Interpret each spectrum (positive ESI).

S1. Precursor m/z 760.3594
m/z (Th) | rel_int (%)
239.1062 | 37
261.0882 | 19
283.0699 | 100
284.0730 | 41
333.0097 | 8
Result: Unknown. It comes off at 9.6 min. CE 50.

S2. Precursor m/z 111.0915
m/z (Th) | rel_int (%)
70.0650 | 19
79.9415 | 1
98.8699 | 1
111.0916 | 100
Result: Composition C6H11N2+; not identified further. Estimated probability 0.99. It comes off at 9.6 min. CE 50.
Peak assignments: m/z 111.0916 C6H11N2+ precursor; m/z 70.0650 C4H8N+ loss of C2H3N

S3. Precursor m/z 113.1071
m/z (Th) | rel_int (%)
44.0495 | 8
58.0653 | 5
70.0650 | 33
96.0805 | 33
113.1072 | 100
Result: Ion C6H13N2+, likely [M+H]+ of C6H12N2; structure open. Estimated probability 0.94. It comes off at 9.6 min. CE 50.
Peak assignments: m/z 113.1072 C6H13N2+ precursor; m/z 96.0805 C6H10N+ loss of NH3; m/z 70.0650 C4H8N+ loss of C2H5N; m/z 58.0653 C3H8N+ loss of C3H5N; m/z 44.0495 C2H6N+ loss of C4H7N

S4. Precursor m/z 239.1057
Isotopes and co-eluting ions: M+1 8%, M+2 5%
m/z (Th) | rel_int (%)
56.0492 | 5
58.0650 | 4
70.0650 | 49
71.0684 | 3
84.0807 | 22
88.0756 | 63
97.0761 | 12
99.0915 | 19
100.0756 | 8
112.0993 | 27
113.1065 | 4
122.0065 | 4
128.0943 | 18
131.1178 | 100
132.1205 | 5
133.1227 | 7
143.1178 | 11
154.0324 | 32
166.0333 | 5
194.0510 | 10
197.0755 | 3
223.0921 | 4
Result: Level 3: C8H18N2O4S | [M+H]+ | 4-(2-Hydroxyethyl)-1-piperazineethanesulfonic acid or isomer | OCC[NH+]1CCN(CCS(=O)(=O)[O-])CC1 May be an in-source fragment of S1. It comes off at 9.6 min. CE 50.
Peak assignments: m/z 143.1178 C7H15N2O+ loss of CH4O3S; m/z 131.1178 C6H15N2O+; m/z 100.0756 C5H10NO+; m/z 99.0915 C5H11N2+; m/z 97.0761 C5H9N2+; m/z 88.0756 C4H10NO+; m/z 84.0807 C5H10N+; m/z 70.0650 C4H8N+; m/z 58.0650 C3H8N+

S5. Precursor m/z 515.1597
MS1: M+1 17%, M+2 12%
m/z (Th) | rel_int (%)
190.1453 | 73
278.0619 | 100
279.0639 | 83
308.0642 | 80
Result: Composition C16H36KN4O8S2+; not identified further. Another ion of the same compound would help confirm this. Estimated probability 0.95. It comes off at 9.6 min. CE 50.
Peak assignments: m/z 190.1453 C12H18N2+•

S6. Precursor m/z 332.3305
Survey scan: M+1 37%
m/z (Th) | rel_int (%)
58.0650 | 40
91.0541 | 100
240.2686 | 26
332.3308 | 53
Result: Benzyl-dimethyl-tetradecylammonium, CCCCCCCCCCCCCC[N+](C)(C)Cc1ccccc1 or a close isomer (C23H42N, [M]+). Estimated probability 0.96. It comes off at 9.6 min. CE 50.
Chance of each structure for C23H42N [M]+: Benzyl-dimethyl-tetradecylammonium, CCCCCCCCCCCCCC[N+](C)(C)Cc1ccccc1, p=0.96; something else, p=0.04
Peak assignments: m/z 332.3308 C23H42N+ precursor; m/z 240.2686 C16H34N+ loss of C7H8; m/z 91.0541 C7H7+; m/z 58.0650 C3H8N+

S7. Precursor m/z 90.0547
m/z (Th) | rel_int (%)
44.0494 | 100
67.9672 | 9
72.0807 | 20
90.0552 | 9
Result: Composition C3H8NO2+; not identified further. Possibly formed in the source. Estimated probability 1.00. It comes off at 9.6 min. CE 50.
Peak assignments: m/z 90.0552 C3H8NO2+ precursor; m/z 44.0494 C2H6N+ loss of CH2O2

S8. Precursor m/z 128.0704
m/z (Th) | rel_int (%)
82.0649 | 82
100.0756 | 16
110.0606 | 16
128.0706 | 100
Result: Composition C6H10NO2+; not identified further. Estimated probability 1.00. It comes off at 9.7 min. CE 50.
Peak assignments: m/z 128.0706 C6H10NO2+ precursor; m/z 110.0606 C6H8NO+ loss of H2O; m/z 100.0756 C5H10NO+ loss of CO; m/z 82.0649 C5H8N+ loss of CH2O2

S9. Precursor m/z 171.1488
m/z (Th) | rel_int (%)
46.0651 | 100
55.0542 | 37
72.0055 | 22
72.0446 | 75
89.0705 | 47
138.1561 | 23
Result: [M+H]+ of C9H18N2O: 3-Cyclohexyl-1,1-dimethylurea, CN(C)C(=O)NC1CCCCC1. Estimated probability 0.90. It comes off at 9.7 min. CE 50.
Chance of each structure for C9H18N2O [M+H]+: 3-Cyclohexyl-1,1-dimethylurea, CN(C)C(=O)NC1CCCCC1, p=0.90; something else, p=0.10
Peak assignments: m/z 89.0705 C3H9N2O+ loss of C6H10; m/z 72.0446 C3H6NO+ loss of C6H13N; m/z 55.0542 C4H7+; m/z 46.0651 C2H8N+

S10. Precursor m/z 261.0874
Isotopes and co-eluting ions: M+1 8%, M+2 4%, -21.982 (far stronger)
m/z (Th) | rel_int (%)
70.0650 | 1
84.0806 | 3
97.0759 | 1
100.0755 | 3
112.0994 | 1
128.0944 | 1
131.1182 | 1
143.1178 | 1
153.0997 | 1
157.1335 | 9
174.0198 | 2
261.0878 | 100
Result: [M+Na]+ of C8H18N2O4S: 4-(2-Hydroxyethyl)-1-piperazineethanesulfonic acid, O=S(=O)(O)CCN1CCN(CCO)CC1. Estimated probability 0.98. It comes off at 9.7 min. CE 50.
Chance of each structure for C8H18N2O4S [M+Na]+: 4-(2-Hydroxyethyl)-1-piperazineethanesulfonic acid, O=S(=O)(O)CCN1CCN(CCO)CC1, p=0.98; something else, p=0.02
Peak assignments: m/z 261.0878 C8H18N2NaO4S+ precursor; m/z 174.0198 C4H9NNaO3S+ loss of C4H9NO; m/z 157.1335 C8H17N2O+; m/z 153.0997 C6H14N2NaO+; m/z 143.1178 C7H15N2O+; m/z 131.1182 C6H15N2O+; m/z 100.0755 C5H10NO+; m/z 97.0759 C5H9N2+; m/z 84.0806 C5H10N+; m/z 70.0650 C4H8N+

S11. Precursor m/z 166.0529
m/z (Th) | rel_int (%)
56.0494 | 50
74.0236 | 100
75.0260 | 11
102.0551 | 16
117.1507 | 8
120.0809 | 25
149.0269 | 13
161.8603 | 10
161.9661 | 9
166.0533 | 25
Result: Putatively Methionine sulfoxide (C5H11NO3S, [M+H]+): CS(=O)CCC(N)C(=O)O. It comes off at 9.7 min. CE 50.
Peak assignments: m/z 166.0533 C5H12NO3S+ precursor; m/z 149.0269 C5H9O3S+ loss of NH3; m/z 102.0551 C4H8NO2+ loss of CH4OS; m/z 74.0236 C2H4NO2+ loss of C3H8OS; m/z 56.0494 C3H6N+

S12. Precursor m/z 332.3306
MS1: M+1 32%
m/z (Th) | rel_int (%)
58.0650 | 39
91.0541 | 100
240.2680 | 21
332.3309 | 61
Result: Composition C23H42N+; not identified further. Estimated probability 1.00. It comes off at 9.7 min. CE 50.
Peak assignments: m/z 332.3309 C23H42N+ precursor; m/z 240.2680 C16H34N+ loss of C7H8; m/z 91.0541 C7H7+; m/z 58.0650 C3H8N+

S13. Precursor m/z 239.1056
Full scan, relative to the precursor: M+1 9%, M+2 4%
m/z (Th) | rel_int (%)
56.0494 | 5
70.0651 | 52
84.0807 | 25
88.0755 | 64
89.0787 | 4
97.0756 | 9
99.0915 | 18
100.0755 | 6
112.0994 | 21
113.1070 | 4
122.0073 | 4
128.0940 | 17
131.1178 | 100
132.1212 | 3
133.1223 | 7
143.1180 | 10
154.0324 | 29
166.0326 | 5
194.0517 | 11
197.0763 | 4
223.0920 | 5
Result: [M+H]+ of C8H18N2O4S. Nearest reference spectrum 4-(2-Hydroxyethyl)-1-piperazineethanesulfonic acid, O=S(=O)([O-])CCN1CC[NH+](CCO)CC1; the fit is partial, so an isomer is as likely. It comes off at 9.7 min. CE 50.
Peak assignments: m/z 143.1180 C7H15N2O+ loss of CH4O3S; m/z 131.1178 C6H15N2O+; m/z 100.0755 C5H10NO+; m/z 99.0915 C5H11N2+; m/z 97.0756 C5H9N2+; m/z 88.0755 C4H10NO+; m/z 84.0807 C5H10N+; m/z 70.0651 C4H8N+

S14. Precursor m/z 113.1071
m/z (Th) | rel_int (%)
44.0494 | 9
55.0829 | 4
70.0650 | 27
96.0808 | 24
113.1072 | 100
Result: Composition C6H13N2+; not identified further. Estimated probability 1.00. It comes off at 9.7 min. CE 50.
Chance of each structure for C6H12N2 [M+H]+: 2,4,5-trimethyl-2,3-dihydro-1H-imidazole, CC1=C(C)NC(C)N1, p=0.03; 5,6-dimethyl-1,2,3,6-tetrahydropyrazine, CC1=NCCNC1C, p=0.03; 1,2,3,6,7,8-hexahydro-1,4-diazocine, C1=NCCNCCC1, p=0.03; 1-[(2R)-pyrrolidin-2-yl]ethanimine, CC(=N)C1CCCN1, p=0.03; something else, p=0.88
Peak assignments: m/z 113.1072 C6H13N2+ precursor; m/z 96.0808 C6H10N+ loss of NH3; m/z 70.0650 C4H8N+ loss of C2H5N; m/z 44.0494 C2H6N+ loss of C4H7N

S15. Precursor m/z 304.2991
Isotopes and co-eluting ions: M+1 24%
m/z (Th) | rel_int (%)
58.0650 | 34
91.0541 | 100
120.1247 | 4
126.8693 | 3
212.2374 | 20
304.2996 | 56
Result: Benzododecinium, CCCCCCCCCCCC[N+](C)(C)Cc1ccccc1 or a close isomer (C21H38N, [M]+). Estimated probability 0.97. It comes off at 9.7 min. CE 50.
Chance of each structure for C21H38N [M]+: Benzododecinium, CCCCCCCCCCCC[N+](C)(C)Cc1ccccc1, p=0.97; something else, p=0.03
Peak assignments: m/z 304.2996 C21H38N+ precursor; m/z 212.2374 C14H30N+ loss of C7H8; m/z 91.0541 C7H7+; m/z 58.0650 C3H8N+

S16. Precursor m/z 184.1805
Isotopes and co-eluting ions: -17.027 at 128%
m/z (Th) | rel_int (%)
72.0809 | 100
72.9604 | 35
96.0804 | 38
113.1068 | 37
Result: Ion C10H22N3+, likely [M+H]+ of C10H21N3; structure open. Estimated probability 0.91. It comes off at 9.7 min. CE 50.
Chance of each structure for C10H21N3 [M+H]+: N'-(3,4,5,6-tetrahydro-2H-azepin-7-yl)butane-1,4-diamine, NCCCCNC1=NCCCCC1, p=0.15; something else, p=0.85
Peak assignments: m/z 113.1068 C6H13N2+ loss of C4H9N; m/z 96.0804 C6H10N+ loss of C4H12N2; m/z 72.0809 C4H10N+

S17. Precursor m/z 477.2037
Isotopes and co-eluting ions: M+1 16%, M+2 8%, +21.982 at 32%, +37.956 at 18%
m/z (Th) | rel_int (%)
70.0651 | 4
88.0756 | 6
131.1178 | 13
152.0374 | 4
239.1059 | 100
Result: Composition C16H37N4O8S2+; not identified further. Estimated probability 0.99. It comes off at 9.8 min. CE 50.
Peak assignments: m/z 131.1178 C6H15N2O+; m/z 88.0756 C4H10NO+

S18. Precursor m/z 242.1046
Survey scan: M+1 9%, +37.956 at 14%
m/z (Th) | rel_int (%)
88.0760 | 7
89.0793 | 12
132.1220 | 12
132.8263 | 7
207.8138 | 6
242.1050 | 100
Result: No annotation. It comes off at 9.8 min. CE 50.

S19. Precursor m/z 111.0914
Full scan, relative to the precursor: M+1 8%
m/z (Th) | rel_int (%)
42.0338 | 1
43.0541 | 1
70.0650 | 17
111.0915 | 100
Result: Composition C6H11N2+; not identified further. Estimated probability 0.99. It comes off at 9.8 min. CE 50.
Peak assignments: m/z 111.0915 C6H11N2+ precursor; m/z 70.0650 C4H8N+ loss of C2H3N; m/z 43.0541 C3H7+ loss of C3H4N2; m/z 42.0338 C2H4N+ loss of C4H7N

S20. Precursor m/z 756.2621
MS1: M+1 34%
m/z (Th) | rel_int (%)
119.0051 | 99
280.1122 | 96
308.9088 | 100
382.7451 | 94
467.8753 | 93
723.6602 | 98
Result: No confident match or formula. It comes off at 9.8 min. CE 50.

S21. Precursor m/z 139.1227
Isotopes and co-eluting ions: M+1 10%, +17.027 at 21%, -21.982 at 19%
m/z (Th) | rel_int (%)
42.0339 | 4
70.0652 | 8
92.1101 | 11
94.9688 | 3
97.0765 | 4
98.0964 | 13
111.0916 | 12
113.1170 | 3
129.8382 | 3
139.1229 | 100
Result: Composition C8H15N2+; not identified further. Estimated probability 1.00. It comes off at 9.8 min. CE 50.
Peak assignments: m/z 139.1229 C8H15N2+ precursor; m/z 111.0916 C6H11N2+ loss of C2H4; m/z 98.0964 C6H12N+ loss of C2H3N; m/z 97.0765 C5H9N2+ loss of C3H6; m/z 70.0652 C4H8N+ loss of C4H7N; m/z 42.0339 C2H4N+ loss of C6H11N

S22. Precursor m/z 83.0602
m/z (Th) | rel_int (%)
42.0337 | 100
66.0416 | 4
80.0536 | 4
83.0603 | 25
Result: Composition C4H7N2+; not identified further. Estimated probability 1.00. It comes off at 9.8 min. CE 50.
Peak assignments: m/z 83.0603 C4H7N2+ precursor; m/z 42.0337 C2H4N+ loss of C2H3N

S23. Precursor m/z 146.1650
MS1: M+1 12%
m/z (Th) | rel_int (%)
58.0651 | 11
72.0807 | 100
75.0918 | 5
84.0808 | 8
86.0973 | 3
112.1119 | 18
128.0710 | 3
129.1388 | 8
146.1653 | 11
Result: Neutral formula C7H19N3 ([M+H]+); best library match spermidine, SMILES NCCCCNCCCN. It comes off at 9.8 min. CE 50.
Peak assignments: m/z 146.1653 C7H20N3+ precursor; m/z 129.1388 C7H17N2+ loss of NH3; m/z 75.0918 C3H11N2+ loss of C4H9N; m/z 72.0807 C4H10N+ loss of C3H10N2; m/z 58.0651 C3H8N+ loss of C4H12N2

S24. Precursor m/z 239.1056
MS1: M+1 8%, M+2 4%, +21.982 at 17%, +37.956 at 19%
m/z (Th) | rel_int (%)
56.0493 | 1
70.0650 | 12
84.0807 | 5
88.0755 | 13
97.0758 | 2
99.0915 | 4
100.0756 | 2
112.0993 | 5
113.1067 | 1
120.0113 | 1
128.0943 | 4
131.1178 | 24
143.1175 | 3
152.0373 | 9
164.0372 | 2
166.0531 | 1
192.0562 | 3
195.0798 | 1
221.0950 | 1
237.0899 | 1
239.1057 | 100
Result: Level 2: 4-(2-Hydroxyethyl)-1-piperazineethanesulfonic acid | C8H18N2O4S | [M+H]+ | O=S(=O)([O-])CCN1CC[NH+](CCO)CC1 No standard was run, so an isomer is possible. It comes off at 9.8 min. CE 50.
Peak assignments: m/z 239.1057 C8H19N2O4S+ precursor; m/z 221.0950 C8H17N2O3S+ loss of H2O; m/z 195.0798 C6H15N2O3S+ loss of C2H4O; m/z 164.0372 C5H10NO3S+ loss of C3H9NO; m/z 152.0373 C4H10NO3S+ loss of C4H9NO; m/z 143.1175 C7H15N2O+ loss of CH4O3S; m/z 131.1178 C6H15N2O+; m/z 100.0756 C5H10NO+; m/z 99.0915 C5H11N2+; m/z 97.0758 C5H9N2+; m/z 88.0755 C4H10NO+; m/z 84.0807 C5H10N+; m/z 70.0650 C4H8N+

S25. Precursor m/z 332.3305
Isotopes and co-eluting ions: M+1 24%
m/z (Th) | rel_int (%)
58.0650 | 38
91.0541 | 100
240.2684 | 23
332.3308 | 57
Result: Composition C23H42N+; not identified further. Estimated probability 1.00. It comes off at 9.8 min. CE 50.
Peak assignments: m/z 332.3308 C23H42N+ precursor; m/z 240.2684 C16H34N+ loss of C7H8; m/z 91.0541 C7H7+; m/z 58.0650 C3H8N+

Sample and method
Species: Homo sapiens (uninfected)
Instrument: Thermo Orbitrap Exploris 240
This injection: time: 12 h; dose: 41 µM; material: red blood cells; health: uninfected; chromatography: HILIC; Atlantis Premier BEH Z-HILIC (100 x 2.1mm, 1.7um)
Study: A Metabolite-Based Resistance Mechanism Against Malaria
